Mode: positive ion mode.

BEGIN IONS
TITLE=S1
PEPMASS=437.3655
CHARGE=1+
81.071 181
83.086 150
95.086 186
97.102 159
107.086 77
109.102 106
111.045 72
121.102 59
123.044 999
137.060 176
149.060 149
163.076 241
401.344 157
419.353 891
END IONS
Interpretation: C27H49O4+; most likely C27H48O4 as [M+H]+. No structure assigned. Class: Fatty Acyls. RT = 10.0 min.
Peak formulas, by exact mass: 81.071 C6H9+; 83.086 C6H11+; 95.086 C7H11+; 97.102 C7H13+; 107.086 C8H11+; 109.102 C8H13+; 111.045 C6H7O2+; 121.102 C9H13+; 123.044 C7H7O2+; 137.060 C8H9O2+; 149.060 C9H9O2+; 163.076 C10H11O2+; 401.344 C27H45O2+; 419.353 C27H47O3+
Structure candidates for C27H48O4 [M+H]+, most likely first: OCCCCCCCCCCCCCCCCCCCC(O)Cc1cc(O)cc(O)c1 (in silico), p=0.07; CCCCCCC(O)C(O)CCCCCCCCCCCCCc1cc(O)cc(O)c1 (in silico), p=0.06; other, p=0.87

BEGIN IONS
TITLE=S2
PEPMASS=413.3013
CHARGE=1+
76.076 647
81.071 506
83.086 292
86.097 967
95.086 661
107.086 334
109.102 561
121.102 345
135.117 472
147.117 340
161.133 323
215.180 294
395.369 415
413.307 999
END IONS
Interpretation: Unassigned. RT = 10.0 min

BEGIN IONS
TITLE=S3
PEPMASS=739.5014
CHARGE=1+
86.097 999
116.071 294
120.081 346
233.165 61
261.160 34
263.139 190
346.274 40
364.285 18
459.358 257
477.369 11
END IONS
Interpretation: C42H67N4O7+; most likely C42H66N4O7 as [M+H]+. No structure assigned. Class: Carboxylic acids and derivatives. RT = 10.1 min.
Peak formulas, by exact mass: 86.097 C5H12N+; 116.071 C5H10NO2+; 120.081 C8H10N+; 233.165 C14H21N2O+; 263.139 C14H19N2O3+; 346.274 C22H36NO2+; 459.358 C28H47N2O3+
Structure candidates for C42H66N4O7 [M+H]+, most likely first: CCCCCC=CCC=CCCCCCCCC(=O)NC(C(=O)NC(C(=O)NC(Cc1ccccc1)C(=O)N1CCCC1C(=O)O)C(C)CC)C(C)O (in silico), p=0.18; other, p=0.82

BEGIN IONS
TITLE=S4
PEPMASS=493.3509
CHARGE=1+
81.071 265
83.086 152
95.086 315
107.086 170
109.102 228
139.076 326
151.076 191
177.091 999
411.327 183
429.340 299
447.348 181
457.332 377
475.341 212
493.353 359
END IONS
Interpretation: The ion is C29H49O6+. RT = 10.1 min.
Peak formulas, by exact mass: 81.071 C6H9+; 83.086 C6H11+; 95.086 C7H11+; 107.086 C8H11+; 109.102 C8H13+; 139.076 C8H11O2+; 151.076 C9H11O2+; 177.091 C11H13O2+; 411.327 C28H43O2+; 447.348 C28H47O4+; 457.332 C29H45O4+; 475.341 C29H47O5+; 493.353 precursor

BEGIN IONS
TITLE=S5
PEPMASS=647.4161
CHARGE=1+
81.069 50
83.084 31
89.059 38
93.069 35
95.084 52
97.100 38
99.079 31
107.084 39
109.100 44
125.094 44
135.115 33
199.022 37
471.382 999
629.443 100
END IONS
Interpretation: Unknown. RT = 10.1 min

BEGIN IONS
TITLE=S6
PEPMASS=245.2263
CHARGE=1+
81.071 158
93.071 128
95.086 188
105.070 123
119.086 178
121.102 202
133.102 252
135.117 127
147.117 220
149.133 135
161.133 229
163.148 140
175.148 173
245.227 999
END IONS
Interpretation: The ion is C18H29+. RT = 10.1 min.
Peak formulas, by exact mass: 81.071 C6H9+; 93.071 C7H9+; 95.086 C7H11+; 105.070 C8H9+; 119.086 C9H11+; 121.102 C9H13+; 133.102 C10H13+; 135.117 C10H15+; 147.117 C11H15+; 149.133 C11H17+; 161.133 C12H17+; 163.148 C12H19+; 175.148 C13H19+; 245.227 precursor

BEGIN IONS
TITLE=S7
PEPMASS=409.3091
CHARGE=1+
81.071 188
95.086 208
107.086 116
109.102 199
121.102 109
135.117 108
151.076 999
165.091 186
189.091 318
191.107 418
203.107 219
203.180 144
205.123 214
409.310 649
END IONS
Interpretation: The ion is C28H41O2+. Class: Prenol lipids. RT = 10.2 min.
Peak formulas, by exact mass: 81.071 C6H9+; 95.086 C7H11+; 107.086 C8H11+; 109.102 C8H13+; 121.102 C9H13+; 135.117 C10H15+; 151.076 C9H11O2+; 165.091 C10H13O2+; 189.091 C12H13O2+; 191.107 C12H15O2+; 203.107 C13H15O2+; 203.180 C15H23+; 205.123 C13H17O2+; 409.310 precursor
Structure candidates for C28H42O3 [M+H-H2O]+, most likely first: 13'-Hydroxy-gamma-tocotrienol, CC(=CCCC(C)=CCCC(C)=CCCC1(C)CCc2cc(O)c(C)c(C)c2O1)CO, p=0.12; other, p=0.88

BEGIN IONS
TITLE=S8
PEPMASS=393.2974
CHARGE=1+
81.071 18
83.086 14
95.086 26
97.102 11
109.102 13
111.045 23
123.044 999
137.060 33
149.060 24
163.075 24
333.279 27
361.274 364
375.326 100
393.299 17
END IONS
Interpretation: No confident match or formula. RT = 10.2 min

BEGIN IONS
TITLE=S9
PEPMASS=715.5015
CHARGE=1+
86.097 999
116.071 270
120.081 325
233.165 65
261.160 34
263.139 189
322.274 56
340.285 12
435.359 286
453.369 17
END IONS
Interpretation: C40H67N4O7+; most likely C40H66N4O7 as [M+H]+. No structure assigned. Class: Polypeptides. RT = 10.2 min.
Peak formulas, by exact mass: 86.097 C5H12N+; 116.071 C5H10NO2+; 120.081 C8H10N+; 233.165 C14H21N2O+; 263.139 C14H19N2O3+; 322.274 C20H36NO2+; 435.359 C26H47N2O3+

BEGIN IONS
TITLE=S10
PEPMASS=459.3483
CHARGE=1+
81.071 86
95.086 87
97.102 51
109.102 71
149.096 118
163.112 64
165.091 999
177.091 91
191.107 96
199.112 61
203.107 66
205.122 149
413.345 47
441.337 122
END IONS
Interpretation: The ion is C29H47O4+. Class: Prenol lipids. RT = 10.3 min.
Peak formulas, by exact mass: 81.071 C6H9+; 95.086 C7H11+; 97.102 C7H13+; 109.102 C8H13+; 149.096 C10H13O+; 163.112 C11H15O+; 165.091 C10H13O2+; 177.091 C11H13O2+; 191.107 C12H15O2+; 199.112 C14H15O+; 203.107 C13H15O2+; 205.122 C13H17O2+; 441.337 C29H45O3+

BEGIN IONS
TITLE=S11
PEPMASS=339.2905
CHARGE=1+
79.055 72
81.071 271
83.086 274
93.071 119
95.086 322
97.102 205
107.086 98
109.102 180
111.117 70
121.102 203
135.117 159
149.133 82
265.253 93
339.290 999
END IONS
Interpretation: The ion is C21H39O3+. Class: Glycerolipids. RT = 10.3 min.
Peak formulas, by exact mass: 79.055 C6H7+; 81.071 C6H9+; 83.086 C6H11+; 93.071 C7H9+; 95.086 C7H11+; 97.102 C7H13+; 107.086 C8H11+; 109.102 C8H13+; 111.117 C8H15+; 121.102 C9H13+; 135.117 C10H15+; 149.133 C11H17+; 265.253 C18H33O+; 339.290 precursor

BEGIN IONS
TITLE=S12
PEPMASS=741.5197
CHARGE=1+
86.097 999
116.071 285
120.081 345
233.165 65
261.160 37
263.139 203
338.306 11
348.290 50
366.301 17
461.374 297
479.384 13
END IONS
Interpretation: C42H69N4O7+; most likely C42H68N4O7 as [M+H]+. No structure assigned. RT = 10.3 min.
Peak formulas, by exact mass: 86.097 C5H12N+; 116.071 C5H10NO2+; 120.081 C8H10N+; 233.165 C14H21N2O+; 263.139 C14H19N2O3+; 348.290 C22H38NO2+; 461.374 C28H49N2O3+

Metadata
Source: Mus musculus
Acquired on: Q Exactive
Study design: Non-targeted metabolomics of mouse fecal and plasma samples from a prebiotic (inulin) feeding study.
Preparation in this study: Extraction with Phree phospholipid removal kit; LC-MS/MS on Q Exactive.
Extract: Phree phospholipid removal kit
Treatment: inulin prebiotic
Material: feces
Data set: Plasma and Fecal Samples
MassIVE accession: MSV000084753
